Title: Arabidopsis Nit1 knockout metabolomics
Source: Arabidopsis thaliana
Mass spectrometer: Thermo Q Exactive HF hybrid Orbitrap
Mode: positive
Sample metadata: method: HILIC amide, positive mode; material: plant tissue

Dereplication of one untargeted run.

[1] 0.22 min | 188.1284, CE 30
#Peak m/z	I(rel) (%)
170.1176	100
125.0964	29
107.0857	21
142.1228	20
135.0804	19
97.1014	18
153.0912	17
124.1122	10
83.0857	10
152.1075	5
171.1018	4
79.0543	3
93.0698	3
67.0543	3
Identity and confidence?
Likely formula C9H17NO3 ([M+H]+, ion C9H18NO3+). Class: Fatty Acyls. Estimated probability 0.98.
Peaks: m/z 83.0857 C6H11+; m/z 97.1014 C7H13+ (C2H5NO3 lost); m/z 107.0857 C8H11+ (CH7NO3 lost); m/z 124.1122 C8H14N+ (CH2O2 + H2O lost); m/z 125.0964 C8H13O+ (CH5NO2 lost); m/z 135.0804 C9H11O+ (2 H2O + NH3 lost); m/z 142.1228 C8H16NO+ (CH2O2 lost); m/z 152.1075 C9H14NO+ (2 H2O lost); m/z 153.0912 C9H13O2+ (H2O + NH3 lost); m/z 170.1176 C9H16NO2+ (H2O lost); m/z 171.1018 C9H15O3+ (NH3 lost)
Chance of each structure for C9H17NO3 [M+H]+: 9-amino-9-oxononanoic acid, NC(=O)CCCCCCCC(=O)O 0.35; 8-amino-7-oxononanoic acid, CC(N)C(=O)CCCCCC(=O)O 0.07; 8-amino-2-methyl-8-oxooctanoic acid, CC(CCCCCC(N)=O)C(=O)O 0.05; not listed 0.53

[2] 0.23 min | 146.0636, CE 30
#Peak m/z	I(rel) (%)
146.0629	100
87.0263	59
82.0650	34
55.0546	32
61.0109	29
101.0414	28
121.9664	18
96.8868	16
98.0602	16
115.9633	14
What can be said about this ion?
The ion is C6H12NOS+. Estimated probability 0.93.
Peaks: m/z 55.0546 C4H7+ (C2H5NOS lost); m/z 61.0109 C2H5S+ (C4H7NO lost); m/z 82.0650 C5H8N+ (CH4OS lost); m/z 87.0263 C4H7S+ (C2H5NO lost); m/z 98.0602 C5H8NO+ (CH4S lost); m/z 101.0414 C5H9S+ (CH3NO lost); m/z 146.0629 C6H12NOS+ precursor

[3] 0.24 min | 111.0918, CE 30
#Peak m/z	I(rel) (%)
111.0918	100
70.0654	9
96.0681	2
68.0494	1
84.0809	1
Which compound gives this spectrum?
The ion is C6H11N2+. Estimated probability 1.00.
Peaks: m/z 68.0494 C4H6N+ (C2H5N lost); m/z 70.0654 C4H8N+ (C2H3N lost); m/z 84.0809 C5H10N+ (HCN lost); m/z 111.0918 C6H11N2+ precursor

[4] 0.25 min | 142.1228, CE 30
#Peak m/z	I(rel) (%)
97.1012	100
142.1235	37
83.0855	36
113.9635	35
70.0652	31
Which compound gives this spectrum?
The ion is C8H16NO+. Estimated probability 0.99.
Peaks: m/z 70.0652 C4H8N+ (C4H8O lost); m/z 83.0855 C6H11+ (C2H5NO lost); m/z 97.1012 C7H13+ (CH3NO lost); m/z 142.1235 C8H16NO+ precursor
Chance of each structure for C8H17NO2 [M+H-H2O]+: Pregabalin, CC(C)CC(CN)CC(=O)O 0.14; not listed 0.86

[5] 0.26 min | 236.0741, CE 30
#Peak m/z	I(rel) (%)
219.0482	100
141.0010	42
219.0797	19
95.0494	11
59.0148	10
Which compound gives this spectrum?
Best structure, with high confidence: Diphenylsulfone, O=S(=O)(c1ccccc1)c1ccccc1 (C12H10O2S, [M+NH4]+). Class: Benzene and substituted derivatives. Estimated probability 0.94.
Peaks: m/z 95.0494 C6H7O+; m/z 141.0010 C6H5O2S+ (piece *S(=O)(=O)c1ccccc1); m/z 219.0482 C12H11O2S+ (NH3 lost)
Chance of each structure for C12H10O2S [M+NH4]+: Diphenylsulfone, O=S(=O)(c1ccccc1)c1ccccc1 0.94; not listed 0.06

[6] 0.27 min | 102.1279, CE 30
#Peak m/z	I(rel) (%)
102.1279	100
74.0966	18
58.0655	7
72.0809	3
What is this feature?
Likely formula C6H15N ([M+H]+, ion C6H16N+). Class: Organonitrogen compounds. Estimated probability 0.92.
Peaks: m/z 58.0655 C3H8N+ (C3H8 lost); m/z 72.0809 C4H10N+ (C2H6 lost); m/z 74.0966 C4H12N+ (C2H4 lost); m/z 102.1279 C6H16N+ precursor
Chance of each structure for C6H15N [M+H]+: Triethylamine, CCN(CC)CC 0.45; not listed 0.55

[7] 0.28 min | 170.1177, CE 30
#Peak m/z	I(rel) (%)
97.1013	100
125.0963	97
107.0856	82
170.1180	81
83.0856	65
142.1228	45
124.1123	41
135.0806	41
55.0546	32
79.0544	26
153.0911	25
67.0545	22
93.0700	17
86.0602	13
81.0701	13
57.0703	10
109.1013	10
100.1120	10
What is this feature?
The ion is C9H16NO2+. Estimated probability 1.00.
Peaks: m/z 55.0546 C4H7+; m/z 57.0703 C4H9+; m/z 67.0545 C5H7+; m/z 79.0544 C6H7+ (C3H9NO2 lost); m/z 81.0701 C6H9+ (C3H7NO2 lost); m/z 83.0856 C6H11+ (C3H5NO2 lost); m/z 86.0602 C4H8NO+ (C5H8O lost); m/z 93.0700 C7H9+ (C2H7NO2 lost); m/z 97.1013 C7H13+ (C2H3NO2 lost); m/z 100.1120 C6H14N+ (C3H2O2 lost); m/z 107.0856 C8H11+ (CH5NO2 lost); m/z 109.1013 C8H13+ (CH3NO2 lost); m/z 124.1123 C8H14N+ (CH2O2 lost); m/z 125.0963 C8H13O+ (CH3NO lost); m/z 135.0806 C9H11O+ (H2O + NH3 lost); m/z 142.1228 C8H16NO+ (CO lost); m/z 153.0911 C9H13O2+ (NH3 lost); m/z 170.1180 C9H16NO2+ precursor

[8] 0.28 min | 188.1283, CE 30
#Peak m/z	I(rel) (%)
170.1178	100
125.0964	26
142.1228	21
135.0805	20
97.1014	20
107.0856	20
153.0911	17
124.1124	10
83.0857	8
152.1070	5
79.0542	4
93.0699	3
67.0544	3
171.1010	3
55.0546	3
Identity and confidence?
Likely formula C9H17NO3 ([M+H]+, ion C9H18NO3+). Class: Fatty Acyls. Estimated probability 0.98.
Peaks: m/z 79.0542 C6H7+; m/z 83.0857 C6H11+; m/z 97.1014 C7H13+ (C2H5NO3 lost); m/z 107.0856 C8H11+ (CH7NO3 lost); m/z 124.1124 C8H14N+ (CH2O2 + H2O lost); m/z 125.0964 C8H13O+ (CH5NO2 lost); m/z 135.0805 C9H11O+ (2 H2O + NH3 lost); m/z 142.1228 C8H16NO+ (CH2O2 lost); m/z 152.1070 C9H14NO+ (2 H2O lost); m/z 153.0911 C9H13O2+ (H2O + NH3 lost); m/z 170.1178 C9H16NO2+ (H2O lost)
Chance of each structure for C9H17NO3 [M+H]+: 9-amino-9-oxononanoic acid, NC(=O)CCCCCCCC(=O)O 0.35; 8-amino-7-oxononanoic acid, CC(N)C(=O)CCCCCC(=O)O 0.07; 8-amino-2-methyl-8-oxooctanoic acid, CC(CCCCCC(N)=O)C(=O)O 0.05; not listed 0.53

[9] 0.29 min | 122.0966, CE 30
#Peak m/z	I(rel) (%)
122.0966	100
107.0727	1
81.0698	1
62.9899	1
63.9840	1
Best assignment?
The ion is C8H12N+. Estimated probability 1.00.
Peaks: m/z 81.0698 C6H9+ (C2H3N lost); m/z 107.0727 C7H9N+•; m/z 122.0966 C8H12N+ precursor

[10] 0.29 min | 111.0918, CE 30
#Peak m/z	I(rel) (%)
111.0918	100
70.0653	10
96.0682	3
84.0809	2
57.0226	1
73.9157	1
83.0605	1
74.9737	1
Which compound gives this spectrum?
The ion is C6H11N2+. Estimated probability 0.99.
Peaks: m/z 70.0653 C4H8N+ (C2H3N lost); m/z 83.0605 C4H7N2+ (C2H4 lost); m/z 84.0809 C5H10N+ (HCN lost); m/z 111.0918 C6H11N2+ precursor

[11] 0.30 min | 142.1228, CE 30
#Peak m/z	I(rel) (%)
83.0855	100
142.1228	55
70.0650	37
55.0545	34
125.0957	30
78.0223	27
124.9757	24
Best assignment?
The ion is C8H16NO+. Estimated probability 1.00.
Peaks: m/z 55.0545 C4H7+ (C4H9NO lost); m/z 70.0650 C4H8N+ (C4H8O lost); m/z 83.0855 C6H11+ (C2H5NO lost); m/z 125.0957 C8H13O+ (NH3 lost); m/z 142.1228 C8H16NO+ precursor

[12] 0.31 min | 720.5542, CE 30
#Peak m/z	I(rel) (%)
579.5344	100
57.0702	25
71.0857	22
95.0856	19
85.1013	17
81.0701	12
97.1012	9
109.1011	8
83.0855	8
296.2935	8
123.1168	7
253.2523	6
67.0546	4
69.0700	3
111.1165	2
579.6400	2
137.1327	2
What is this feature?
PE 34:0, C39H78NO8P, [M+H]+; phosphatidylethanolamine by its class-specific fragments.
Peaks: m/z 57.0702 C4H9+; m/z 71.0857 C5H11+; m/z 81.0701 C6H9+; m/z 83.0855 C6H11+; m/z 85.1013 C6H13+; m/z 95.0856 C7H11+; m/z 97.1012 C7H13+; m/z 109.1011 C8H13+; m/z 123.1168 C9H15+; m/z 253.2523 C17H33O+; m/z 579.5344 C37H71O4+
